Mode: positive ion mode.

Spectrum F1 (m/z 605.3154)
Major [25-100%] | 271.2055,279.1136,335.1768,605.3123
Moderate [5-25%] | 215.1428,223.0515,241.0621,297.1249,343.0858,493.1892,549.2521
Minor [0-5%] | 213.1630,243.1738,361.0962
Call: Formula C33H50O6P2, ion [M+H]+. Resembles Bis (2,4-di-tert-butylphenyl) pentaerythritol diphosphite (CC(C)(C)c1ccc(OP2OCC3(CO2)COP(Oc2ccc(C(C)(C)C)cc2C(C)(C)C)OC3)c(C(C)(C)C)c1) but not peak for peak; possibly an isomer. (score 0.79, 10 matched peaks). tR 7.3 min.

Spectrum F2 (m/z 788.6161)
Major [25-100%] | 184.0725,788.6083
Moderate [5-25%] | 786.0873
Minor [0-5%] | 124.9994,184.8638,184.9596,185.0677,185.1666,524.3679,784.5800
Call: Level 3: PC 36:1 | C44H86NO8P | [M+H]+. Only the total of carbons and double bonds is known. tR 7.4 min.

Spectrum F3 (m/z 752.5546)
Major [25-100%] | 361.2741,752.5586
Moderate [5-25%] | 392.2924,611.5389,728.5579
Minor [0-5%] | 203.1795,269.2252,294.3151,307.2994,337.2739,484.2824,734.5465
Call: [M+H]+ of PE O-38:5, C43H78NO7P. tR 7.4 min.

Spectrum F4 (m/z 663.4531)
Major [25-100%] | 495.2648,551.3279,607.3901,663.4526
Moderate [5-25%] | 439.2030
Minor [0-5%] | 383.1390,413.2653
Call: Losses: C4H8 (butene) to 607.3901. C42H63O4P, seen as [M+H]+. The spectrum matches Tris(2,4-di-tert-butylphenyl)phosphate, CC(C)(C)c1ccc(OP(=O)(Oc2ccc(C(C)(C)C)cc2C(C)(C)C)Oc2ccc(C(C)(C)C)cc2C(C)(C)C)c(C(C)(C)C)c1 (MSI level 2). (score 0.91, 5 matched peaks). tR 7.7 min.

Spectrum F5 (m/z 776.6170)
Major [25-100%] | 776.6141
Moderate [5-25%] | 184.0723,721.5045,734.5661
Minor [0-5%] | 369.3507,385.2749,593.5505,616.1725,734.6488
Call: PC 35:0, C43H86NO8P, [M+H]+; phosphatidylcholine by its class-specific fragments. tR 7.7 min.

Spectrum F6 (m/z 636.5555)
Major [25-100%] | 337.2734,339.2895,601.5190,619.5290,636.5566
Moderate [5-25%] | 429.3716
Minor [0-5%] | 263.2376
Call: DG 18:1_18:2, C39H70O5, [M+NH4]+; diacylglycerol by its class-specific fragments. tR 7.7 min.

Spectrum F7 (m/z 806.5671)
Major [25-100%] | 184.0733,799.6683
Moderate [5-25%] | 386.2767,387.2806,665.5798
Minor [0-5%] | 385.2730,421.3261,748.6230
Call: phosphatidylcholine; PC 38:6; C46H80NO8P; [M+H]+. tR 7.7 min.

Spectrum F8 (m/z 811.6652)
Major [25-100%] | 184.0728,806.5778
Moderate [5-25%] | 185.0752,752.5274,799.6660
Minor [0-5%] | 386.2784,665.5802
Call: Lipid: SM 42:3;O2 (C47H91N2O6P, [M+H]+). tR 7.7 min.

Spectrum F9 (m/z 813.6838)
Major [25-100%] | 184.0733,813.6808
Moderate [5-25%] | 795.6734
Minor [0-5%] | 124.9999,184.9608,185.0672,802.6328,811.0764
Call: [M+H]+ of SM 42:2;O2, C47H93N2O6P (rule-based lipid annotation). Only the total of carbons and double bonds is known. tR 7.8 min.

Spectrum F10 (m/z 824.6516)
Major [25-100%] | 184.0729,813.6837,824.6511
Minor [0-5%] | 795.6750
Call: [M+H]+ of PC O-40:4, C48H90NO7P (rule-based lipid annotation). tR 7.8 min.

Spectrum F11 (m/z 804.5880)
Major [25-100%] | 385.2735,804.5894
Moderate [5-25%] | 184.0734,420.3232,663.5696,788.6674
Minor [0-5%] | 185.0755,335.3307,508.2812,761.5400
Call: Composition C47H83NO7P+; not identified further. tR 7.8 min.

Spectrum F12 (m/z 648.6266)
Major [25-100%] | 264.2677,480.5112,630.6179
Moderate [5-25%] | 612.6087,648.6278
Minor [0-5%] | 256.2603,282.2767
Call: [M+H]+ of Cer 18:1;O2/24:1, C42H81NO3 (rule-based lipid annotation). tR 7.9 min.

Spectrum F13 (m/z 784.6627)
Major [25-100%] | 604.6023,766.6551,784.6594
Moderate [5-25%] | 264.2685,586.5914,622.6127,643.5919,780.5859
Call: Ion C46H90NO8+, likely [M+H]+ of C46H89NO8; structure open. tR 7.9 min.

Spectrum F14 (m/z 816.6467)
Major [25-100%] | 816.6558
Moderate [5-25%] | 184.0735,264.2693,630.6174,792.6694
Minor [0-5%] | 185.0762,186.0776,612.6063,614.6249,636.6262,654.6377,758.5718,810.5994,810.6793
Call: Fragments are those of a phosphatidylcholine. Mass fits PC 38:1, C46H90NO8P, as [M+H]+. Sum composition; the individual chains are not resolved. tR 8.0 min.

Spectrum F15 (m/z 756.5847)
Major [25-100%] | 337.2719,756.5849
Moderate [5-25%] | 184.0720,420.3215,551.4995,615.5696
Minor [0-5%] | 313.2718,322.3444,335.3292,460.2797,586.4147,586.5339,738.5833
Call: Fragments: 615.5696 C41H75O3+, 551.4995 C35H67O4+, 420.3215 C22H47NO4P+, 337.2719 C21H37O3+. Composition C43H83NO7P+; not identified further. tR 8.0 min.

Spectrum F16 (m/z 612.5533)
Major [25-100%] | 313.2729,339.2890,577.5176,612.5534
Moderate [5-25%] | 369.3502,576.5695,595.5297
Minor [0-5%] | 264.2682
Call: Head-group and chain ions give diacylglycerol: DG 16:0_18:1, C37H70O5, [M+NH4]+. Double-bond positions are not determined. tR 8.1 min.

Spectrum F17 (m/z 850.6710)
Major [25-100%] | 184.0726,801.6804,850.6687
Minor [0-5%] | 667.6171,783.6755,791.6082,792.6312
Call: Main product ions: 792.6312 C47H87NO6P+, 184.0726 C5H15NO4P+. ether phosphatidylcholine; PC O-42:5; C50H92NO7P; [M+H]+. tR 8.1 min.

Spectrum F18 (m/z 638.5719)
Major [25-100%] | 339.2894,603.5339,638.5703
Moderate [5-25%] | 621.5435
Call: Main product ions: 621.5435 C39H73O5+, 603.5339 C39H71O4+, 339.2894 C21H39O3+. Lipid: DG 18:1_18:1 (C39H72O5, [M+NH4]+). tR 8.1 min.

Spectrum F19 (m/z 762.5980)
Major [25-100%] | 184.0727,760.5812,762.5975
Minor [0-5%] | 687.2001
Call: Lipid: PC 34:0 (C42H84NO8P, [M+H]+). tR 8.2 min.

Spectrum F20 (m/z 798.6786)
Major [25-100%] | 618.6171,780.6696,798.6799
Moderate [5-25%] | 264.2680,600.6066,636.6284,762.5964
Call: Assigned ions: 780.6696 C47H90NO7+, 618.6171 C41H80NO2+, 600.6066 C41H78NO+, 264.2680 C18H34N+. Composition C47H92NO8+; not identified further. tR 8.2 min.

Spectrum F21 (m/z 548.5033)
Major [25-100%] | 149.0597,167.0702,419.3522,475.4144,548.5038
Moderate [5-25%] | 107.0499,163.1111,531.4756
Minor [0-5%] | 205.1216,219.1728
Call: Composition C35H66NO3+; not identified further. tR 8.2 min.

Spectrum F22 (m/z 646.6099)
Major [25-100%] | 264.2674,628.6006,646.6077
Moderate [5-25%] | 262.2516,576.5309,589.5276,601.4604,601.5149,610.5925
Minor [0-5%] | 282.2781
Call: Composition C42H80NO3+; not identified further. tR 8.2 min.

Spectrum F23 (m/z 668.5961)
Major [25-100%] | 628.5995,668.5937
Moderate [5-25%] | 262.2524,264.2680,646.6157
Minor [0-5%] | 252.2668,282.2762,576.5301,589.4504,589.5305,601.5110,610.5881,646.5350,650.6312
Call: Main product ions: 264.2680 C18H34N+, 262.2524 C18H32N+. Ion C42H79NNaO3+, likely [M+Na]+ of C42H79NO3; structure open. tR 8.2 min.

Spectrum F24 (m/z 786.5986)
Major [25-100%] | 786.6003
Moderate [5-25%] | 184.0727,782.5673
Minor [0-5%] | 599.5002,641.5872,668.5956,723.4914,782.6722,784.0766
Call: Level 3: PC 36:2 | C44H84NO8P | [M+H]+. tR 8.2 min.

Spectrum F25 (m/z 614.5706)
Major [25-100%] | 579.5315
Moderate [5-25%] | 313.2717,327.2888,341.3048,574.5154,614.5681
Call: Peaks explained: 579.5315 C37H71O4+, 327.2888 C20H39O3+, 313.2717 C19H37O3+. diacylglycerol; DG 34:0; C37H72O5; [M+NH4]+. tR 8.5 min.

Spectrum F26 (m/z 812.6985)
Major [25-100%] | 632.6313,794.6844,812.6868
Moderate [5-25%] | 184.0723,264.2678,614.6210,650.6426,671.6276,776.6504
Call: Assigned ions: 794.6844 C48H92NO7+, 650.6426 C42H84NO3+, 632.6313 C42H82NO2+, 614.6210 C42H80NO+, 264.2678 C18H34N+. Ion C48H94NO8+, likely [M+H]+ of C48H93NO8; structure open. tR 8.5 min.

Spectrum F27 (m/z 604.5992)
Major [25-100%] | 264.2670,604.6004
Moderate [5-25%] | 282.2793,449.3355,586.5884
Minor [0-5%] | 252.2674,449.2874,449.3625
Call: Composition C40H78NO2+; not identified further. tR 8.5 min.

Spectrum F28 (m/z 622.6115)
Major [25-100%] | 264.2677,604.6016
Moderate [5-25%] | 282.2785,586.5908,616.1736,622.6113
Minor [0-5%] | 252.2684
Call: [M+H]+ of Cer 18:1;O2/22:0, C40H79NO3 (rule-based lipid annotation). tR 8.5 min.

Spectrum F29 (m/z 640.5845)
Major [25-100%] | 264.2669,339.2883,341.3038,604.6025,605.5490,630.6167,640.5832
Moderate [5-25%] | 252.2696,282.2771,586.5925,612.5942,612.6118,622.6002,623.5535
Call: Assigned ions: 605.5490 C39H73O4+, 264.2669 C18H34N+. Composition C39H78NO5+; not identified further. Likely class: Glycerolipids. tR 8.5 min.

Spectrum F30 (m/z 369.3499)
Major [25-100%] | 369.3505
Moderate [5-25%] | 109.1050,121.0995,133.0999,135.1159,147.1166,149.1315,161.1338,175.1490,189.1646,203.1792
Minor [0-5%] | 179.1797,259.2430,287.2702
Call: Composition C27H45+; not identified further. May be an in-source fragment. tR 8.6 min.

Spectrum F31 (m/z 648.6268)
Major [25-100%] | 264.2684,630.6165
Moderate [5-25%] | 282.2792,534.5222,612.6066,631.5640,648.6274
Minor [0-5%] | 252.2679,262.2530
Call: Peaks explained: 630.6165 C42H80NO2+, 612.6066 C42H78NO+, 534.5222 C35H68NO2+, 264.2684 C18H34N+. Fragments are those of a ceramide. Mass fits Cer 18:1;O2/24:1, C42H81NO3, as [M+H]+. tR 8.6 min.

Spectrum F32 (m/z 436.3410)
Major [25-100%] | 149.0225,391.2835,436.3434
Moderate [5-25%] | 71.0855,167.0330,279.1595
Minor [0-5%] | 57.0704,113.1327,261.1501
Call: Assigned ions: 391.2835 C24H39O4+, 167.0330 C8H7O4+, 149.0225 C8H5O3+. Ion C26H46NO4+, likely [M+NH4]+ of C26H42O4; structure open. tR 8.6 min.

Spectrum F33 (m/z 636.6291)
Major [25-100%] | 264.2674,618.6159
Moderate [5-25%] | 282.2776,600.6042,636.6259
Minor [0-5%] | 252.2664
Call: ceramide; Cer 18:1;O2/23:0; C41H81NO3; [M+H]+. tR 8.8 min.

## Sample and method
Organism: Mus musculus
Sample: material: plasma; treatment: maternal Mediterranean diet plus BPA; time: 10 months
Dataset: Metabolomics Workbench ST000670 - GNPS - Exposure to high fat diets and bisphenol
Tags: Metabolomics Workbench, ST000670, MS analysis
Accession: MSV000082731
